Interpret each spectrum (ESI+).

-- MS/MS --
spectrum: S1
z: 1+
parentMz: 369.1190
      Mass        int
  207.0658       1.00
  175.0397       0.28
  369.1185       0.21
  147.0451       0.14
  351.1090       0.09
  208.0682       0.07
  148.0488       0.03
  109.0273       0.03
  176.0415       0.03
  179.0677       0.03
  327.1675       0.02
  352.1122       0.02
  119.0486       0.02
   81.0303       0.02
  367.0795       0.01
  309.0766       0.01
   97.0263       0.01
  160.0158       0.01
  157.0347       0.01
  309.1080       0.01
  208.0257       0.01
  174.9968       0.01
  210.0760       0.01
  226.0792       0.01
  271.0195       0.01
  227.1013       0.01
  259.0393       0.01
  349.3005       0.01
Ion formula C17H21O9+; adduct and structure open. Elutes at 2.8 min.
Peak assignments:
  147.0451 C9H7O2+
  175.0397 C10H7O3+
  207.0658 C11H11O4+
  351.1090 C17H19O8+
  369.1185 C17H21O9+ precursor

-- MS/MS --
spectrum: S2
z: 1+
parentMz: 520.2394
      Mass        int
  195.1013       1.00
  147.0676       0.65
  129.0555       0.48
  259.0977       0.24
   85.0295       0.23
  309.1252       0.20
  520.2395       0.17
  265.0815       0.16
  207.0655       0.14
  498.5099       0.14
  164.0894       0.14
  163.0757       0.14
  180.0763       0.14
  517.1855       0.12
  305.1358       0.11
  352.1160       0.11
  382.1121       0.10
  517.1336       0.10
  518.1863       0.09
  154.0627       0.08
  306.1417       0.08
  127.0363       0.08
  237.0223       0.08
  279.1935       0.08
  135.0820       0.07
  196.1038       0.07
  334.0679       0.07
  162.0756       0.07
Ion formula C23H38NO12+; adduct and structure open. Elutes at 2.8 min.
Peak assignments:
  85.0295 C4H5O2+
  129.0555 C6H9O3+
  135.0820 C9H11O+
  162.0756 C6H12NO4+
  163.0757 C10H11O2+
  195.1013 C11H15O3+
  207.0655 C11H11O4+
  259.0977 C15H15O4+
  520.2395 C23H38NO12+ precursor

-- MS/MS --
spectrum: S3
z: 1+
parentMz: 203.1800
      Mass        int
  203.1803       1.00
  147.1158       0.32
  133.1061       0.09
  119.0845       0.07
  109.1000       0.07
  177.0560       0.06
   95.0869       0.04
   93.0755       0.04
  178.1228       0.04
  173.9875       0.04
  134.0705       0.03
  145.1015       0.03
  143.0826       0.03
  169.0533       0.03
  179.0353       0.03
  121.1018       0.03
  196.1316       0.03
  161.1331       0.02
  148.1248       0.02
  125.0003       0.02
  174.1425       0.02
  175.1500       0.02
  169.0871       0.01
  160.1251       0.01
Ion formula C15H23+; adduct and structure open. Elutes at 2.8 min.
Peak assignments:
  95.0869 C7H11+
  119.0845 C9H11+
  121.1018 C9H13+
  145.1015 C11H13+
  147.1158 C11H15+
  161.1331 C12H17+
  175.1500 C13H19+
  203.1803 C15H23+ precursor

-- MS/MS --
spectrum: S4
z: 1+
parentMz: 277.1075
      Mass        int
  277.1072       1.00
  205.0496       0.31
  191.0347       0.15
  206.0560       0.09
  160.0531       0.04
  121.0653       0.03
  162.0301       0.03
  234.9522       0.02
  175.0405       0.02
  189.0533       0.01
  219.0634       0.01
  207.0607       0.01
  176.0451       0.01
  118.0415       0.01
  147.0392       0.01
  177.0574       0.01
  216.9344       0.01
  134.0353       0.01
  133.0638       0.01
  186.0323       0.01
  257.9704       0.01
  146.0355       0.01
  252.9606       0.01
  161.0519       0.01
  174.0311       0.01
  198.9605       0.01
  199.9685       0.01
Ion C15H17O5+, likely [M+H]+ of C15H16O5; structure open. Likely class: Coumarins and derivatives. Elutes at 3.2 min.
Peak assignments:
  121.0653 C8H9O+
  175.0405 C10H7O3+
  191.0347 C10H7O4+
  205.0496 C11H9O4+
  277.1072 C15H17O5+ precursor

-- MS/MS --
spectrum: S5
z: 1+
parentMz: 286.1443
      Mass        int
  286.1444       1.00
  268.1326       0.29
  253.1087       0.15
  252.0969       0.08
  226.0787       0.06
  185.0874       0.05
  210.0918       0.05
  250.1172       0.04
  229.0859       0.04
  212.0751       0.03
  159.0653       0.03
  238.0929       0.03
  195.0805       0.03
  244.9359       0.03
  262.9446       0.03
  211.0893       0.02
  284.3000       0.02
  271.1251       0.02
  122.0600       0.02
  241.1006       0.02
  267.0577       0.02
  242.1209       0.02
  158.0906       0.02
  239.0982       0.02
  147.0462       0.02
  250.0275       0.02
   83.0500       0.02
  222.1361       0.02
Ion C17H20NO3+, likely [M+H]+ of C17H19NO3; structure open. Elutes at 3.2 min.
Peak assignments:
  83.0500 C5H7O+
  122.0600 C7H8NO+
  195.0805 C14H11O+
  210.0918 C14H12NO+
  229.0859 C14H13O3+
  268.1326 C17H18NO2+
  286.1444 C17H20NO3+ precursor

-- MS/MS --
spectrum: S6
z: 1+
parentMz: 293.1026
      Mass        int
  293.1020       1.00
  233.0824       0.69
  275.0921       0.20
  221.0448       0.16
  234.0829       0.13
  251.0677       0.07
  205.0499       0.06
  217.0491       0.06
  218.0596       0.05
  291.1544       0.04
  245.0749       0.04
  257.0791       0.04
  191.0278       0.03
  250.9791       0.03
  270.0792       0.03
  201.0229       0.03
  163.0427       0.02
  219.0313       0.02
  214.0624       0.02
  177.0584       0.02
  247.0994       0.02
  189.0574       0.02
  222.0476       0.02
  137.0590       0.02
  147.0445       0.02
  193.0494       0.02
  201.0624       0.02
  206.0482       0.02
Ion C15H17O6+, likely [M+H]+ of C15H16O6; structure open. Likely class: Coumarins and derivatives. Elutes at 3.3 min.
Peak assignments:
  205.0499 C11H9O4+
  217.0491 C12H9O4+
  221.0448 C11H9O5+
  233.0824 C13H13O4+
  275.0921 C15H15O5+
  293.1020 C15H17O6+ precursor
Candidates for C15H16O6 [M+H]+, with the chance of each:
  Grandmarin, COc1cc2c(c3oc(=O)ccc13)C(O)C(O)C(C)(C)O2 0.32
  other 0.68

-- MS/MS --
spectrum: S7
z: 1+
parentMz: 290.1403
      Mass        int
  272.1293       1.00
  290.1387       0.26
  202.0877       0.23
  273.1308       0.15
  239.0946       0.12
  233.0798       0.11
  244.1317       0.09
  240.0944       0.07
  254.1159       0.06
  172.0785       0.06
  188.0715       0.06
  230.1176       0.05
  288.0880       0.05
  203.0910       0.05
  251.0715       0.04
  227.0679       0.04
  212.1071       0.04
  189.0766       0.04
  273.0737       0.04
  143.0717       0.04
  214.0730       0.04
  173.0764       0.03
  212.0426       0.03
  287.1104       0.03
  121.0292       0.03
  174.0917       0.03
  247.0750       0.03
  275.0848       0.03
Ion C16H20NO4+, likely [M+H]+ of C16H19NO4; structure open. Likely class: Quinolines and derivatives. Elutes at 3.6 min.
Peak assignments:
  188.0715 C11H10NO2+
  202.0877 C12H12NO2+
  230.1176 C14H16NO2+
  233.0798 C13H13O4+
  244.1317 C15H18NO2+
  272.1293 C16H18NO3+
  290.1387 C16H20NO4+ precursor
Candidates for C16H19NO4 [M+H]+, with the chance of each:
  COc1c(CC(=O)C(C)(C)O)c(=O)n(C)c2ccccc12 (in silico) 0.16
  other 0.84

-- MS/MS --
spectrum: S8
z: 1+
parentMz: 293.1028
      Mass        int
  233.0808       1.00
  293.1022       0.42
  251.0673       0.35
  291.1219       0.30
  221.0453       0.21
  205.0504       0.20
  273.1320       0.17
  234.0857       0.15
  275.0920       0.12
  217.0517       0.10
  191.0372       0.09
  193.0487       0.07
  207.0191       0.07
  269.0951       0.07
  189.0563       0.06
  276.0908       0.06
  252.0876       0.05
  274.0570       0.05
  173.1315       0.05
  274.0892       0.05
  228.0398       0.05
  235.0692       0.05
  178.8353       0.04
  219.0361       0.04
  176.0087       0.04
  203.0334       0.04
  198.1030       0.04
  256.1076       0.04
Ion formula C15H17O6+; adduct and structure open. Elutes at 3.6 min.
Peak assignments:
  189.0563 C11H9O3+
  193.0487 C10H9O4+
  203.0334 C11H7O4+
  205.0504 C11H9O4+
  217.0517 C12H9O4+
  221.0453 C11H9O5+
  233.0808 C13H13O4+
  275.0920 C15H15O5+
  293.1022 C15H17O6+ precursor

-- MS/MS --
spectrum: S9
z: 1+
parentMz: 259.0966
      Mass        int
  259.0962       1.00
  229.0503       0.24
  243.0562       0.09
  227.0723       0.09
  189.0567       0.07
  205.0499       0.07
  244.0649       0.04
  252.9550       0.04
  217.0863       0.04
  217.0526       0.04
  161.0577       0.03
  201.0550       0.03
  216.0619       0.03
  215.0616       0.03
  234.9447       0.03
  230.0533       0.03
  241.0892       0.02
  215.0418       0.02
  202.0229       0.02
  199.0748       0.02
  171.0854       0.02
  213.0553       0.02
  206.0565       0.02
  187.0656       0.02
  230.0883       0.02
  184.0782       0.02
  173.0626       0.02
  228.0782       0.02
Ion formula C15H15O4+; adduct and structure open. Elutes at 3.7 min.
Peak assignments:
  189.0567 C11H9O3+
  199.0748 C13H11O2+
  201.0550 C12H9O3+
  205.0499 C11H9O4+
  213.0553 C13H9O3+
  217.0863 C13H13O3+
  227.0723 C14H11O3+
  229.0503 C13H9O4+
  259.0962 C15H15O4+ precursor
Candidates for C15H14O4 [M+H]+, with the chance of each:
  4-methoxy-8,8-dimethylpyrano[2,3-f]chromen-2-one, COc1cc(=O)oc2c3c(ccc12)OC(C)(C)C=C3 0.05
  5-Methoxyseselin, COc1cc2c(c3oc(=O)ccc13)C=CC(C)(C)O2 0.03
  Xanthoxyletin, COc1c2c(cc3oc(=O)ccc13)OC(C)(C)C=C2 0.03
  other 0.89

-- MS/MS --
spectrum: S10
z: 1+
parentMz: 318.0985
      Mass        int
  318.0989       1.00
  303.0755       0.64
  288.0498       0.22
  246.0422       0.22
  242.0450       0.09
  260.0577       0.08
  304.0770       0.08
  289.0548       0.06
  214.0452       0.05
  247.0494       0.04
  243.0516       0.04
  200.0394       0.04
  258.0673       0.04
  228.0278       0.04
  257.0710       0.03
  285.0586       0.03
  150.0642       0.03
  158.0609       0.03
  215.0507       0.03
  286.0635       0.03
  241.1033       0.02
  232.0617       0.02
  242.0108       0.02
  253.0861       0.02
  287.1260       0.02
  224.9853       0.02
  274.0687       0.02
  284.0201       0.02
Ion C16H16NO6+, likely [M+H]+ of C16H15NO6; structure open. Elutes at 3.7 min.
Peak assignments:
  158.0609 C10H8NO+
  242.0450 C13H8NO4+
  246.0422 C12H8NO5+
  260.0577 C13H10NO5+
  288.0498 C14H10NO6+
  318.0989 C16H16NO6+ precursor

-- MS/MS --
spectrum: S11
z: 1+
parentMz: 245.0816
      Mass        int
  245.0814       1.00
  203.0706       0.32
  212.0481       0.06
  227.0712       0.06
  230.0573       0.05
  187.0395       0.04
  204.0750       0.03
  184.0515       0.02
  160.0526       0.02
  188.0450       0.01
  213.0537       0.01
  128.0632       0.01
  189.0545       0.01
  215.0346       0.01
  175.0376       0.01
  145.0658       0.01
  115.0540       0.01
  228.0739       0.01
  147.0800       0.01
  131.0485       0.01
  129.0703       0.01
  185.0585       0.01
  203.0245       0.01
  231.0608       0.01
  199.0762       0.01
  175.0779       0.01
Ion formula C14H13O4+; adduct and structure open. Elutes at 3.8 min.
Peak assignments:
  187.0395 C11H7O3+
  203.0706 C12H11O3+
  227.0712 C14H11O3+
  245.0814 C14H13O4+ precursor

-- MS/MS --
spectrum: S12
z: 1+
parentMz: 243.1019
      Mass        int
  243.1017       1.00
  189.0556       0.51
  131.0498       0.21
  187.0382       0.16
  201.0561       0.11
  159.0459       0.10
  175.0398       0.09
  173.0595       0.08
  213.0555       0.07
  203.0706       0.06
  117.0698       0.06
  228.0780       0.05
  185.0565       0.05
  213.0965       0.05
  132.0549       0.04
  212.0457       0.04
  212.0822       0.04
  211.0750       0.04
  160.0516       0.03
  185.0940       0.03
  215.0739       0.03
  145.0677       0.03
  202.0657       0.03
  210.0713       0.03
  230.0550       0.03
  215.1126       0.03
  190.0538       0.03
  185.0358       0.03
Ion formula C15H15O3+; adduct and structure open. Likely class: Coumarins and derivatives. Elutes at 3.9 min.
Peak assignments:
  117.0698 C9H9+
  131.0498 C9H7O+
  159.0459 C10H7O2+
  173.0595 C11H9O2+
  175.0398 C10H7O3+
  187.0382 C11H7O3+
  189.0556 C11H9O3+
  201.0561 C12H9O3+
  203.0706 C12H11O3+
  211.0750 C14H11O2+
  213.0555 C13H9O3+
  243.1017 C15H15O3+ precursor

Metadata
Species: Citrus sinensis
MS platform: maXis 4G
Study design: Citrus trees in groves affected by huanglongbing (HLB, citrus greening) were sampled for leaves, roots and budwood, and extracted with ethanol for untargeted metabolomics. The design compares tissues and disease ratings across rootstocks, scions and groves.
Preparation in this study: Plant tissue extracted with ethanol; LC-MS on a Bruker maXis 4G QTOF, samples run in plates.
Strain: Parson Brown
Hlb disease rating: 4.5
Material: Roots
Genotype: rootstock: Sour Orange
Health: Sick
Dataset: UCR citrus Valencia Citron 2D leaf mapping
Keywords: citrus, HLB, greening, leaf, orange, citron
